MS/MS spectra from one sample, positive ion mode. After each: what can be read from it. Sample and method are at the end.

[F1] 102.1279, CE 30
Major: 102.128 [C6H16N+ (precursor)]
Moderate: 74.097 [C4H12N+]
Minor: 56.050	58.065 [C3H8N+]	59.991	60.045	72.081 [C4H10N+]	85.011
Annotation: Ion C6H16N+, likely [M+H]+ of C6H15N; structure open. Class: Organonitrogen compounds. RT 1.6 min.
Structure candidates for C6H15N [M+H]+, most likely first: Triethylamine, CCN(CC)CC (44%) | not listed (56%)

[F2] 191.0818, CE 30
Major: 146.060 [C9H8NO+]
Moderate: 174.055 [C10H8NO2+]
Minor: 191.082 [C10H11N2O2+ (precursor)]
Annotation: Composition C10H11N2O2+; not identified further. Class: Indoles and derivatives. RT 1.6 min.

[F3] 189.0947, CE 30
Major: 55.055 [C4H7+]	79.054 [C6H7+]	81.070 [C6H9+]	85.065 [C5H9O+]	97.101 [C7H13+]	107.086 [C8H11+]	171.121	189.094 [C9H17O2S+ (precursor)]
Moderate: 57.034 [C3H5O+]	67.054 [C5H7+]	69.070 [C5H9+]	83.049 [C5H7O+]	87.008	125.096 [C8H13O+]
Annotation: Ion formula probably C9H17O2S+. RT 1.6 min.

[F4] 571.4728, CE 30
Major: 571.472 [C37H63O4+ (precursor)]
Moderate: 55.055 [C4H7+]	57.070 [C4H9+]	67.054 [C5H7+]	69.070 [C5H9+]	79.054 [C6H7+]	81.070 [C6H9+]	83.086 [C6H11+]	93.070 [C7H9+]	95.086 [C7H11+]	97.101 [C7H13+]	107.086 [C8H11+]	121.101 [C9H13+]	135.117 [C10H15+]
Annotation: Composition C37H63O4+; not identified further. Class: Glycerolipids. RT 1.6 min.

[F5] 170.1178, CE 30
Major: 83.086 [C6H11+]	97.101 [C7H13+]	107.086 [C8H11+]	124.112 [C8H14N+]	125.096 [C8H13O+]	135.081 [C9H11O+]	142.123 [C8H16NO+]	170.118 [C9H16NO2+ (precursor)]
Moderate: 55.055 [C4H7+]	67.054 [C5H7+]	79.054 [C6H7+]	93.070 [C7H9+]	109.101 [C8H13+]	153.091 [C9H13O2+]
Annotation: Composition C9H16NO2+; not identified further. RT 1.6 min.

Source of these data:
Source: Arabidopsis thaliana
Instrument: Thermo Q Exactive HF hybrid Orbitrap
Method: HILIC amide, positive mode
Material: plant tissue
Data set: Arabidopsis Nit1 knockout metabolomics
